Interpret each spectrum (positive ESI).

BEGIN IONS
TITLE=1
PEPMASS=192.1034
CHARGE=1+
107.0706 1
108.0805 5 C7H10N+ (C4H4O2 lost)
122.0620 1
132.0784 1
134.0603 5 C8H8NO+ (C3H6O lost)
134.9426 1
149.0828 9
150.0919 19 C9H12NO+ (C2H2O lost)
151.0942 2
170.9654 1
174.0918 2 C11H12NO+ (H2O lost)
181.0774 2
192.1032 100 precursor
END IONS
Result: The ion is C11H14NO2+. Likely class: Pyridines and derivatives. RT 2.4 min.

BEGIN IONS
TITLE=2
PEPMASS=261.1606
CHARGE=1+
132.0692 7
133.9789 11
142.9866 14
145.0759 4 C9H9N2+
172.9689 16
198.9561 5
215.1549 24 C14H19N2+ (CH2O2 lost)
216.1555 6
243.1500 89 C15H19N2O+ (H2O lost)
244.1541 24
261.1603 100 precursor
END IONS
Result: Likely formula C15H20N2O2 ([M+H]+, ion C15H21N2O2+). RT 3.0 min.

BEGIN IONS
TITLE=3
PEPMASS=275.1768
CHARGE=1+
132.0680 6
145.0765 5 C9H9N2+
198.9329 5
215.1543 20 C14H19N2+ (C2H4O2 lost)
216.1576 3
216.9450 5
234.9521 24
235.9496 4
239.9428 2
243.1497 76 C15H19N2O+ (CH4O lost)
244.1513 15
248.9423 2
252.9609 13
275.1747 100 precursor
END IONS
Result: Likely formula C16H22N2O2 ([M+H]+, ion C16H23N2O2+). RT 3.6 min.
